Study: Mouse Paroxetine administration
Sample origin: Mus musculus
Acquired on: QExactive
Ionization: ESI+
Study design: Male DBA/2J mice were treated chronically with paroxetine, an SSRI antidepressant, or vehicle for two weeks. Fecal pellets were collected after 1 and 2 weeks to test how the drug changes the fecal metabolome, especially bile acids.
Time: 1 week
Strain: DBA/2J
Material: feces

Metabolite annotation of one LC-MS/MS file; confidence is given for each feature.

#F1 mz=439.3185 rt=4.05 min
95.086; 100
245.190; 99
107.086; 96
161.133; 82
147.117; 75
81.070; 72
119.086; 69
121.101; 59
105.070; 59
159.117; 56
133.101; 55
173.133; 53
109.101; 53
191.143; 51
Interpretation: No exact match. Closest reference: 3-Hydroxy-11-ursen-28,13-olide, CC1CCC23CCC4(C)C5(C)CCC6C(C)(C)C(O)CCC6(C)C5C=CC4(OC2=O)C3C1C ([M+H-H2O]+ 437.3414), shifted by +1.9793 (+O -CH2). Ion formula C29H43O3+. The link is tentative.
Fragment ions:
  m/z 81.070 C6H9+
  m/z 95.086 C7H11+
  m/z 105.070 C8H9+
  m/z 107.086 C8H11+
  m/z 109.101 C8H13+
  m/z 119.086 C9H11+
  m/z 121.101 C9H13+
  m/z 133.101 C10H13+
  m/z 147.117 C11H15+
  m/z 159.117 C12H15+
  m/z 161.133 C12H17+
  m/z 173.133 C13H17+
  m/z 191.143 C13H19O+
  m/z 245.190 C17H25O+

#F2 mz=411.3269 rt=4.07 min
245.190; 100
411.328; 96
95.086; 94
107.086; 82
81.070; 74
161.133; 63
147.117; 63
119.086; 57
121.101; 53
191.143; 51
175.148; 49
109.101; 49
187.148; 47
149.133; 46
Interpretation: Ion formula C28H43O2+; adduct and structure open.
Fragment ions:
  m/z 81.070 C6H9+
  m/z 95.086 C7H11+
  m/z 107.086 C8H11+
  m/z 109.101 C8H13+
  m/z 119.086 C9H11+
  m/z 121.101 C9H13+
  m/z 147.117 C11H15+
  m/z 149.133 C11H17+
  m/z 161.133 C12H17+
  m/z 175.148 C13H19+
  m/z 187.148 C14H19+
  m/z 191.143 C13H19O+
  m/z 245.190 C17H25O+
  m/z 411.328 precursor

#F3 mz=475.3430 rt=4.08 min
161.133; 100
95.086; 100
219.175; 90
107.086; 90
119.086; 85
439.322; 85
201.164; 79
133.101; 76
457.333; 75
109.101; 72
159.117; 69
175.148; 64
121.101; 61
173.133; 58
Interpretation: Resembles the [M+H]+ spectrum of ilexgeninA (CC1CCC2(C(=O)O)CCC3(C)C(=CCC4C5(C)CCC(O)C(C)(C(=O)O)C5CCC43C)C2C1(C)O, m/z 503.3367); the precursor differs by -CO. Ion C29H47O5+, neutral C29H46O5. Treat the relationship as a lead only.
Fragment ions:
  m/z 95.086 C7H11+
  m/z 107.086 C8H11+
  m/z 109.101 C8H13+
  m/z 119.086 C9H11+
  m/z 121.101 C9H13+
  m/z 133.101 C10H13+
  m/z 159.117 C12H15+
  m/z 161.133 C12H17+
  m/z 173.133 C13H17+
  m/z 175.148 C13H19+
  m/z 201.164 C15H21+
  m/z 219.175 C15H23O+
  m/z 439.322 C29H43O3+
  m/z 457.333 C29H45O4+

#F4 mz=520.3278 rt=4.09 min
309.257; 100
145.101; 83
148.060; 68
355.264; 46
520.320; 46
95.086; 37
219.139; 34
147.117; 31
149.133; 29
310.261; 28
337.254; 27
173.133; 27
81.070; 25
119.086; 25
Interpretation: C29H46NO7+; most likely C29H45NO7 as [M+H]+. No structure assigned.
Fragment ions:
  m/z 81.070 C6H9+
  m/z 95.086 C7H11+
  m/z 119.086 C9H11+
  m/z 145.101 C11H13+
  m/z 147.117 C11H15+
  m/z 148.060 C5H10NO4+
  m/z 149.133 C11H17+
  m/z 173.133 C13H17+
  m/z 219.139 C14H19O2+
  m/z 309.257 C23H33+
  m/z 337.254 C24H33O+
  m/z 355.264 C24H35O2+
Structure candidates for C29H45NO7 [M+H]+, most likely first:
  CC(=CCC(=O)NC(CCC(=O)O)C(=O)O)C1CCC2C3C(O)CC4CC(O)CCC4(C)C3CCC12C (in silico), p=0.09
  CC(CCC(=O)NC(CCC(=O)O)C(=O)O)C1CCC2C3CCC4CC(O)CCC4(C)C3CC(=O)C12C (in silico), p=0.05
  not listed, p=0.86

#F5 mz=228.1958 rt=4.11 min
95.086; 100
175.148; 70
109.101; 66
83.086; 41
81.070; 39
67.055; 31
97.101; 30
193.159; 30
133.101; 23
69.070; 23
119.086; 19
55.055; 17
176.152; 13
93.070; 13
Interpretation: Ion formula C13H26NO2+; adduct and structure open.
Fragment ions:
  m/z 55.055 C4H7+
  m/z 67.055 C5H7+
  m/z 69.070 C5H9+
  m/z 81.070 C6H9+
  m/z 83.086 C6H11+
  m/z 93.070 C7H9+
  m/z 95.086 C7H11+
  m/z 97.101 C7H13+
  m/z 109.101 C8H13+
  m/z 119.086 C9H11+
  m/z 133.101 C10H13+
  m/z 175.148 C13H19+
  m/z 193.159 C13H21O+

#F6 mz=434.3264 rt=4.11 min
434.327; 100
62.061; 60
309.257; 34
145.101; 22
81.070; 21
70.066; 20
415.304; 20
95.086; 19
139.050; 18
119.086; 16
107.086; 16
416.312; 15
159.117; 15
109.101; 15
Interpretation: Ion formula C26H44NO4+; adduct and structure open. Likely class: Steroids and steroid derivatives.
Fragment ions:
  m/z 62.061 C2H8NO+
  m/z 70.066 C4H8N+
  m/z 81.070 C6H9+
  m/z 95.086 C7H11+
  m/z 107.086 C8H11+
  m/z 109.101 C8H13+
  m/z 119.086 C9H11+
  m/z 145.101 C11H13+
  m/z 159.117 C12H15+
  m/z 309.257 C23H33+
  m/z 434.327 precursor

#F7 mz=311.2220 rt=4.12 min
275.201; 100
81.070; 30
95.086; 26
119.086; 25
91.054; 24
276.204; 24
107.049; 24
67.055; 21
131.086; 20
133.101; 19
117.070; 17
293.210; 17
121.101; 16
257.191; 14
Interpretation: Ion formula C18H31O4+; adduct and structure open. Likely class: Fatty Acyls.
Fragment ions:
  m/z 67.055 C5H7+
  m/z 81.070 C6H9+
  m/z 91.054 C7H7+
  m/z 95.086 C7H11+
  m/z 107.049 C7H7O+
  m/z 117.070 C9H9+
  m/z 119.086 C9H11+
  m/z 121.101 C9H13+
  m/z 131.086 C10H11+
  m/z 133.101 C10H13+
  m/z 257.191 C18H25O+
  m/z 275.201 C18H27O2+
  m/z 293.210 C18H29O3+

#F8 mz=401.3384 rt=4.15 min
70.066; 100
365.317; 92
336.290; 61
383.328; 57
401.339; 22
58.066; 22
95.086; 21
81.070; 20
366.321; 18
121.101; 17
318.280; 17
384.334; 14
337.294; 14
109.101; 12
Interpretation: C22H45N2O4+; most likely C22H44N2O4 as [M+H]+. No structure assigned.
Fragment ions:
  m/z 58.066 C3H8N+
  m/z 70.066 C4H8N+
  m/z 81.070 C6H9+
  m/z 95.086 C7H11+
  m/z 109.101 C8H13+
  m/z 121.101 C9H13+
  m/z 318.280 C21H36NO+
  m/z 336.290 C21H38NO2+
  m/z 365.317 C22H41N2O2+
  m/z 383.328 C22H43N2O3+
  m/z 401.339 precursor

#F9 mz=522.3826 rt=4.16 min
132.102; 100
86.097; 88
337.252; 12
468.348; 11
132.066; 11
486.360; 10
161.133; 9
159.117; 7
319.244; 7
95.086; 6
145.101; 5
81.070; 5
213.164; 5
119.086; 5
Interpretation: C30H52NO6+; most likely C30H51NO6 as [M+H]+. No structure assigned. Likely class: Steroids and steroid derivatives.
Fragment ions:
  m/z 81.070 C6H9+
  m/z 86.097 C5H12N+
  m/z 95.086 C7H11+
  m/z 119.086 C9H11+
  m/z 132.066 C5H10NO3+
  m/z 132.102 C6H14NO2+
  m/z 145.101 C11H13+
  m/z 159.117 C12H15+
  m/z 161.133 C12H17+
  m/z 213.164 C16H21+
  m/z 468.348 C30H46NO3+
  m/z 486.360 C30H48NO4+
Structure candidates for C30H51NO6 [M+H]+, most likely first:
  CC(C)CC(NC(=O)CCC(C)C1CCC2C3C(O)C(O)C4CC(O)CCC4(C)C3CCC12C)C(=O)O (in silico), p=0.20
  Ile/Leu-gMCA, CCC(C)C(NC(=O)CCC(C)C1CCC2C3C(O)C(O)C4CC(O)CCC4(C)C3CCC12C)C(=O)O (in silico), p=0.03
  not listed, p=0.77

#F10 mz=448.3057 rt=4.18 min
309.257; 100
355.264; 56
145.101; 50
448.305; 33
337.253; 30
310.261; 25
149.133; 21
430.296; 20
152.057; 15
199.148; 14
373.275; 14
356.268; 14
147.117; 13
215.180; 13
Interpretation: Ion formula C26H42NO5+; adduct and structure open.
Fragment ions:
  m/z 145.101 C11H13+
  m/z 147.117 C11H15+
  m/z 149.133 C11H17+
  m/z 199.148 C15H19+
  m/z 215.180 C16H23+
  m/z 309.257 C23H33+
  m/z 337.253 C24H33O+
  m/z 355.264 C24H35O2+
  m/z 373.275 C24H37O3+
  m/z 430.296 C26H40NO4+
  m/z 448.305 precursor

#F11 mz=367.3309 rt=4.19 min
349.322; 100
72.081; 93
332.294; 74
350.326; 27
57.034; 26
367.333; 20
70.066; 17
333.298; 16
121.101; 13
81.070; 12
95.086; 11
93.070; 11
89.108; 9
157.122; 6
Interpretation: Ion formula C22H43N2O2+; adduct and structure open.
Fragment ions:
  m/z 57.034 C3H5O+
  m/z 70.066 C4H8N+
  m/z 72.081 C4H10N+
  m/z 81.070 C6H9+
  m/z 89.108 C4H13N2+
  m/z 93.070 C7H9+
  m/z 95.086 C7H11+
  m/z 121.101 C9H13+
  m/z 157.122 C9H17O2+
  m/z 332.294 C22H38NO+
  m/z 349.322 C22H41N2O+
  m/z 367.333 precursor

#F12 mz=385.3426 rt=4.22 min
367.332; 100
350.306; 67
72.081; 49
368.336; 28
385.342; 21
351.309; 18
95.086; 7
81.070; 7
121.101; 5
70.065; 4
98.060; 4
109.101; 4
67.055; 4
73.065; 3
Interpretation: C22H45N2O3+; most likely C22H44N2O3 as [M+H]+. No structure assigned.
Fragment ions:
  m/z 70.065 C4H8N+
  m/z 72.081 C4H10N+
  m/z 81.070 C6H9+
  m/z 95.086 C7H11+
  m/z 121.101 C9H13+
  m/z 350.306 C22H40NO2+
  m/z 367.332 C22H43N2O2+
  m/z 385.342 precursor

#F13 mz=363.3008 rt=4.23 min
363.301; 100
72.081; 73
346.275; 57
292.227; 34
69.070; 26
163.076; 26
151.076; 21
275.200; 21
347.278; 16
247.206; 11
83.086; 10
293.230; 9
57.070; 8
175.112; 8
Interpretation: Ion formula C22H39N2O2+; adduct and structure open.
Fragment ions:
  m/z 57.070 C4H9+
  m/z 69.070 C5H9+
  m/z 72.081 C4H10N+
  m/z 83.086 C6H11+
  m/z 151.076 C9H11O2+
  m/z 163.076 C10H11O2+
  m/z 175.112 C12H15O+
  m/z 247.206 C17H27O+
  m/z 275.200 C18H27O2+
  m/z 292.227 C18H30NO2+
  m/z 346.275 C22H36NO2+
  m/z 363.301 precursor

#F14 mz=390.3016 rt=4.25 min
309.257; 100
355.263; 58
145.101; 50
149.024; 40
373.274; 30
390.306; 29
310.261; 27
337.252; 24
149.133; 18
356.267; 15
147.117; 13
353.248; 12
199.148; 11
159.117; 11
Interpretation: Ion formula C24H40NO3+; adduct and structure open.
Fragment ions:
  m/z 145.101 C11H13+
  m/z 147.117 C11H15+
  m/z 149.024 C8H5O3+
  m/z 149.133 C11H17+
  m/z 159.117 C12H15+
  m/z 199.148 C15H19+
  m/z 309.257 C23H33+
  m/z 337.252 C24H33O+
  m/z 355.263 C24H35O2+
  m/z 373.274 C24H37O3+
Structure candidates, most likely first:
  CC(CCC(=O)O)C1CCC2C3=CCC4CCCCC4(C)C3CC(=O)C21C as [M+NH4]+ (in silico), p=0.07
  CC(CCC(=O)O)C1CCC2C3CCC4CC(N)CCC4(C)C3CC(=O)C12C as [M+H]+ (in silico), p=0.03
  not listed, p=0.90

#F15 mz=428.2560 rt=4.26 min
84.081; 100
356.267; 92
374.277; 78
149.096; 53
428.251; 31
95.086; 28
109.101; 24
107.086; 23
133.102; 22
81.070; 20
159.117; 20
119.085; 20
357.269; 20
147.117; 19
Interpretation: Ion formula C24H39KNO3+; adduct and structure open. Another ion of the same compound would help confirm this.
Fragment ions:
  m/z 81.070 C6H9+
  m/z 84.081 C5H10N+
  m/z 95.086 C7H11+
  m/z 107.086 C8H11+
  m/z 109.101 C8H13+
  m/z 119.085 C9H11+
  m/z 133.102 C10H13+
  m/z 147.117 C11H15+
  m/z 149.096 C10H13O+
  m/z 159.117 C12H15+

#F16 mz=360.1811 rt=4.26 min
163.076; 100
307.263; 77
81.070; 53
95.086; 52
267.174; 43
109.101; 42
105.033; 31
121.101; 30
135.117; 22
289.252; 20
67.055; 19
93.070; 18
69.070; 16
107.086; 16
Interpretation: C20H26NO5+; most likely C20H22O5 as [M+NH4]+. No structure assigned.
Fragment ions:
  m/z 67.055 C5H7+
  m/z 69.070 C5H9+
  m/z 81.070 C6H9+
  m/z 93.070 C7H9+
  m/z 95.086 C7H11+
  m/z 105.033 C7H5O+
  m/z 107.086 C8H11+
  m/z 109.101 C8H13+
  m/z 121.101 C9H13+
  m/z 135.117 C10H15+
  m/z 163.076 C10H11O2+
  m/z 267.174 C19H23O+
Structure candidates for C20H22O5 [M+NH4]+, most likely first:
  Di(propylene glycol) dibenzoate, CC(COCC(C)OC(=O)c1ccccc1)OC(=O)c1ccccc1, p=0.30
  2-(2-benzoyloxypropoxy)propyl benzoate, CC(COC(=O)c1ccccc1)OCC(C)OC(=O)c1ccccc1, p=0.15
  2-(1-benzoyloxypropan-2-yloxy)propyl benzoate, CC(COC(=O)c1ccccc1)OC(C)COC(=O)c1ccccc1, p=0.06
  3-(3-benzoyloxypropoxy)propyl benzoate, O=C(OCCCOCCCOC(=O)c1ccccc1)c1ccccc1, p=0.05
  not listed, p=0.44

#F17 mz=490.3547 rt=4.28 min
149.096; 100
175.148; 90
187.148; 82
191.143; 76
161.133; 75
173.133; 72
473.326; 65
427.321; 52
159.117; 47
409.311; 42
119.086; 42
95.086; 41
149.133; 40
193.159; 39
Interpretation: C29H48NO5+; most likely C29H44O5 as [M+NH4]+. No structure assigned.
Fragment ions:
  m/z 95.086 C7H11+
  m/z 119.086 C9H11+
  m/z 149.096 C10H13O+
  m/z 149.133 C11H17+
  m/z 159.117 C12H15+
  m/z 161.133 C12H17+
  m/z 173.133 C13H17+
  m/z 175.148 C13H19+
  m/z 187.148 C14H19+
  m/z 191.143 C13H19O+
  m/z 193.159 C13H21O+
  m/z 409.311 C28H41O2+
  m/z 427.321 C28H43O3+
  m/z 473.326 C29H45O5+

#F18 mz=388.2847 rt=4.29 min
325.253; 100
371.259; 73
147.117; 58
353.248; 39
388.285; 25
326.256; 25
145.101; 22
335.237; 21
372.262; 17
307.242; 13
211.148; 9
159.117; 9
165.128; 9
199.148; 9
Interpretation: Ion formula C24H38NO3+; adduct and structure open.
Fragment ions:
  m/z 145.101 C11H13+
  m/z 147.117 C11H15+
  m/z 159.117 C12H15+
  m/z 165.128 C11H17O+
  m/z 199.148 C15H19+
  m/z 211.148 C16H19+
  m/z 307.242 C23H31+
  m/z 325.253 C23H33O+
  m/z 335.237 C24H31O+
  m/z 353.248 C24H33O2+
  m/z 371.259 C24H35O3+
  m/z 388.285 precursor

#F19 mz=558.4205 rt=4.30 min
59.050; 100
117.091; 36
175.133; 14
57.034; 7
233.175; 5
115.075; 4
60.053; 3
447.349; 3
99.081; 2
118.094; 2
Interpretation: [M+NH4]+ of C27H56O10: PPG (9), CC(O)COC(C)COC(C)COC(C)COC(C)COC(C)COC(C)COC(C)COC(C)CO.
Fragment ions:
  m/z 57.034 C3H5O+
  m/z 59.050 C3H7O+
  m/z 115.075 C6H11O2+
  m/z 117.091 C6H13O2+
  m/z 175.133 C9H19O3+
  m/z 233.175 C12H25O4+
Structure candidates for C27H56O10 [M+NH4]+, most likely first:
  PPG (9), CC(O)COC(C)COC(C)COC(C)COC(C)COC(C)COC(C)COC(C)COC(C)CO, p=0.97
  not listed, p=0.03

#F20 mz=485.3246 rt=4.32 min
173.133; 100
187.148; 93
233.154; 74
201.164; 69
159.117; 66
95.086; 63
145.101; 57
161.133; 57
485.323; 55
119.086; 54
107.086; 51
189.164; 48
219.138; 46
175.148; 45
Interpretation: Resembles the [M+H-H2O]+ spectrum of Asiatic Acid (CC1CCC2(C(=O)O)CCC3(C)C(=CCC4C5(C)CC(O)C(O)C(C)(CO)C5CCC43C)C2C1C, m/z 471.3469); the precursor differs by +O -H2. That gives C30H45O5+. Most simply CH2 oxidized to a carbonyl, position undetermined. The formula is firmer than the structure.
Fragment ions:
  m/z 95.086 C7H11+
  m/z 107.086 C8H11+
  m/z 119.086 C9H11+
  m/z 145.101 C11H13+
  m/z 159.117 C12H15+
  m/z 161.133 C12H17+
  m/z 173.133 C13H17+
  m/z 175.148 C13H19+
  m/z 187.148 C14H19+
  m/z 189.164 C14H21+
  m/z 201.164 C15H21+
  m/z 219.138 C14H19O2+
  m/z 233.154 C15H21O2+
  m/z 485.323 precursor

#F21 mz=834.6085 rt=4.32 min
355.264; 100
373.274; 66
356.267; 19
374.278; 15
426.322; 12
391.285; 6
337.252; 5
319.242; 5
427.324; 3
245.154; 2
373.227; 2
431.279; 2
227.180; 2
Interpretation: Ion formula C48H84NO10+; adduct and structure open.
Fragment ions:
  m/z 319.242 C24H31+
  m/z 337.252 C24H33O+
  m/z 355.264 C24H35O2+
  m/z 373.274 C24H37O3+
  m/z 391.285 C24H39O4+
  m/z 426.322 C24H44NO5+

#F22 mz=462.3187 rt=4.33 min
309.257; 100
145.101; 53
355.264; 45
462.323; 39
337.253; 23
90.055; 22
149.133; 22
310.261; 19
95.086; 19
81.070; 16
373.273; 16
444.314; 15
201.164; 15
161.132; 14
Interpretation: C27H44NO5+; most likely C27H43NO5 as [M+H]+. No structure assigned.
Fragment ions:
  m/z 81.070 C6H9+
  m/z 90.055 C3H8NO2+
  m/z 95.086 C7H11+
  m/z 145.101 C11H13+
  m/z 149.133 C11H17+
  m/z 161.132 C12H17+
  m/z 201.164 C15H21+
  m/z 309.257 C23H33+
  m/z 337.253 C24H33O+
  m/z 355.264 C24H35O2+
  m/z 373.273 C24H37O3+
  m/z 444.314 C27H42NO4+
  m/z 462.323 precursor

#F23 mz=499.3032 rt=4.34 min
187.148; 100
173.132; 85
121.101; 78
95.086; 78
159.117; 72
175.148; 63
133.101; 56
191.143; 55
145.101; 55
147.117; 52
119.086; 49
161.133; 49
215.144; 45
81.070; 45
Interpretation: Ion formula C30H43O6+; adduct and structure open.
Fragment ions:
  m/z 81.070 C6H9+
  m/z 95.086 C7H11+
  m/z 119.086 C9H11+
  m/z 121.101 C9H13+
  m/z 133.101 C10H13+
  m/z 145.101 C11H13+
  m/z 147.117 C11H15+
  m/z 159.117 C12H15+
  m/z 161.133 C12H17+
  m/z 173.132 C13H17+
  m/z 175.148 C13H19+
  m/z 187.148 C14H19+
  m/z 191.143 C13H19O+
  m/z 215.144 C15H19O+

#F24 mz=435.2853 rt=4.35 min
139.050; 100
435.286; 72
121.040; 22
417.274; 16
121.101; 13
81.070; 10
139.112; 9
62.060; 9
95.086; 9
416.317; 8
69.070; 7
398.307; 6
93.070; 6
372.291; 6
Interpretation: Ion formula C24H39N2O5+; adduct and structure open.
Fragment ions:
  m/z 62.060 C2H8NO+
  m/z 69.070 C5H9+
  m/z 81.070 C6H9+
  m/z 93.070 C7H9+
  m/z 95.086 C7H11+
  m/z 121.040 C6H5N2O+
  m/z 121.101 C9H13+
  m/z 139.050 C6H7N2O2+
  m/z 139.112 C9H15O+
  m/z 417.274 C24H37N2O4+
  m/z 435.286 precursor

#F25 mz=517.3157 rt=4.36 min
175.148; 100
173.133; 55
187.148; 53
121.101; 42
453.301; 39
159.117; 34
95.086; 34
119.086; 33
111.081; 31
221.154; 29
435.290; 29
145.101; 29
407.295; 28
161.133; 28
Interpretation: Level 3: related to the [M+H]+ ion of ilexgeninA, CC1CCC2(C(=O)O)CCC3(C)C(=CCC4C5(C)CCC(O)C(C)(C(=O)O)C5CCC43C)C2C1(C)O, with +O -H2 (+13.9793 Da). Ion C30H45O7+, neutral C30H44O7. Reads as CH2 oxidized to a carbonyl. The link is tentative.
Fragment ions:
  m/z 95.086 C7H11+
  m/z 119.086 C9H11+
  m/z 121.101 C9H13+
  m/z 145.101 C11H13+
  m/z 159.117 C12H15+
  m/z 161.133 C12H17+
  m/z 173.133 C13H17+
  m/z 175.148 C13H19+
  m/z 187.148 C14H19+
  m/z 221.154 C14H21O2+
  m/z 407.295 C28H39O2+
  m/z 435.290 C29H39O3+
  m/z 453.301 C29H41O4+

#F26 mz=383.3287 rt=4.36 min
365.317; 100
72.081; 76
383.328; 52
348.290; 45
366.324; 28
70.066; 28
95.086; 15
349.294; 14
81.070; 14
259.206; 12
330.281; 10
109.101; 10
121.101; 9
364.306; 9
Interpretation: C22H43N2O3+; most likely C22H42N2O3 as [M+H]+. No structure assigned.
Fragment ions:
  m/z 70.066 C4H8N+
  m/z 72.081 C4H10N+
  m/z 81.070 C6H9+
  m/z 95.086 C7H11+
  m/z 109.101 C8H13+
  m/z 121.101 C9H13+
  m/z 330.281 C22H36NO+
  m/z 348.290 C22H38NO2+
  m/z 365.317 C22H41N2O2+
  m/z 383.328 precursor

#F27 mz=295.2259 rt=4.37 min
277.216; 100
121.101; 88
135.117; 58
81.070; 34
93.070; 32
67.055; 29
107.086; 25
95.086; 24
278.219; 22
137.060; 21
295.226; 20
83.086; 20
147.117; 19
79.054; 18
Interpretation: Ion formula C18H31O3+; adduct and structure open.
Fragment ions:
  m/z 67.055 C5H7+
  m/z 79.054 C6H7+
  m/z 81.070 C6H9+
  m/z 83.086 C6H11+
  m/z 93.070 C7H9+
  m/z 95.086 C7H11+
  m/z 107.086 C8H11+
  m/z 121.101 C9H13+
  m/z 135.117 C10H15+
  m/z 137.060 C8H9O2+
  m/z 147.117 C11H15+
  m/z 277.216 C18H29O2+
  m/z 295.226 precursor

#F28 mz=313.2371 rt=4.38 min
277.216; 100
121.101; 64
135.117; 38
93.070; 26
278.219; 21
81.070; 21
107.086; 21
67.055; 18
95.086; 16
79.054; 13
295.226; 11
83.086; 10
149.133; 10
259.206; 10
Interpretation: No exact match. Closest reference: FA 18:2;O3 ([M+H-H2O]+ 311.2217), shifted by +2.0157 (+H2). Ion formula C18H33O4+. Suggests two more hydrogens (a reduced form). Treat the relationship as a lead only.
Fragment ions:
  m/z 67.055 C5H7+
  m/z 79.054 C6H7+
  m/z 81.070 C6H9+
  m/z 83.086 C6H11+
  m/z 93.070 C7H9+
  m/z 95.086 C7H11+
  m/z 107.086 C8H11+
  m/z 121.101 C9H13+
  m/z 135.117 C10H15+
  m/z 149.133 C11H17+
  m/z 259.206 C18H27O+
  m/z 277.216 C18H29O2+
  m/z 295.226 C18H31O3+

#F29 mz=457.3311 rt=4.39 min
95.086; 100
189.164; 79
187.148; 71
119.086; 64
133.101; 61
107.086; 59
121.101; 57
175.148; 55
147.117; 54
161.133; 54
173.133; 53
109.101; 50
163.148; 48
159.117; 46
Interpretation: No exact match. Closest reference: Betulonic acid, C=C(C)C1CCC2(C(=O)O)CCC3(C)C(CCC4C5(C)CCC(=O)C(C)(C)C5CCC43C)C12 ([M+H]+ 455.3520), shifted by +1.9793 (+O -CH2). So [M+H]+ of C29H44O4. Treat the relationship as a lead only.
Fragment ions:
  m/z 95.086 C7H11+
  m/z 107.086 C8H11+
  m/z 109.101 C8H13+
  m/z 119.086 C9H11+
  m/z 121.101 C9H13+
  m/z 133.101 C10H13+
  m/z 147.117 C11H15+
  m/z 159.117 C12H15+
  m/z 161.133 C12H17+
  m/z 163.148 C12H19+
  m/z 173.133 C13H17+
  m/z 175.148 C13H19+
  m/z 187.148 C14H19+
  m/z 189.164 C14H21+

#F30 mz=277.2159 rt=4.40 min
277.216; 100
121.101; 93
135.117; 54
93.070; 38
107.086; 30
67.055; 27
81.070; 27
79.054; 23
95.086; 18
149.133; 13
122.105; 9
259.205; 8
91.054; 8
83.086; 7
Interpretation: Ion formula C18H29O2+; adduct and structure open.
Fragment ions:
  m/z 67.055 C5H7+
  m/z 79.054 C6H7+
  m/z 81.070 C6H9+
  m/z 83.086 C6H11+
  m/z 91.054 C7H7+
  m/z 93.070 C7H9+
  m/z 95.086 C7H11+
  m/z 107.086 C8H11+
  m/z 121.101 C9H13+
  m/z 135.117 C10H15+
  m/z 149.133 C11H17+
  m/z 259.205 C18H27O+
  m/z 277.216 precursor

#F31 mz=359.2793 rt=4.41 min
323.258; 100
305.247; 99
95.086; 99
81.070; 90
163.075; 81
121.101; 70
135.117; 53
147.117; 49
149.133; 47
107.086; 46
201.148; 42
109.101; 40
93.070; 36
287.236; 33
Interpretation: C20H39O5+; most likely C20H38O5 as [M+H]+. No structure assigned.
Fragment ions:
  m/z 81.070 C6H9+
  m/z 93.070 C7H9+
  m/z 95.086 C7H11+
  m/z 107.086 C8H11+
  m/z 109.101 C8H13+
  m/z 121.101 C9H13+
  m/z 135.117 C10H15+
  m/z 147.117 C11H15+
  m/z 149.133 C11H17+
  m/z 163.075 C10H11O2+
  m/z 201.148 C11H21O3+
  m/z 287.236 C20H31O+
  m/z 305.247 C20H33O2+
  m/z 323.258 C20H35O3+

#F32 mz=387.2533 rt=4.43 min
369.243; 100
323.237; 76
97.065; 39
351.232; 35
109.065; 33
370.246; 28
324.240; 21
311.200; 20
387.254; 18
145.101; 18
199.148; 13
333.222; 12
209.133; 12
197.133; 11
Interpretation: Ion formula C24H35O4+; adduct and structure open. Likely class: Steroids and steroid derivatives.
Fragment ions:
  m/z 97.065 C6H9O+
  m/z 109.065 C7H9O+
  m/z 145.101 C11H13+
  m/z 197.133 C15H17+
  m/z 199.148 C15H19+
  m/z 209.133 C16H17+
  m/z 311.200 C21H27O2+
  m/z 323.237 C23H31O+
  m/z 333.222 C24H29O+
  m/z 351.232 C24H31O2+
  m/z 369.243 C24H33O3+
  m/z 387.254 precursor

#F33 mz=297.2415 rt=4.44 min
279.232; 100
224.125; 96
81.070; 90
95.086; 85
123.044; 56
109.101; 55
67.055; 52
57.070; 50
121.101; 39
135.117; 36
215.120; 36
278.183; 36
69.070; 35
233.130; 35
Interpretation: Ion formula C18H33O3+; adduct and structure open.
Fragment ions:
  m/z 57.070 C4H9+
  m/z 67.055 C5H7+
  m/z 69.070 C5H9+
  m/z 81.070 C6H9+
  m/z 95.086 C7H11+
  m/z 109.101 C8H13+
  m/z 121.101 C9H13+
  m/z 123.044 C7H7O2+
  m/z 135.117 C10H15+
  m/z 279.232 C18H31O2+
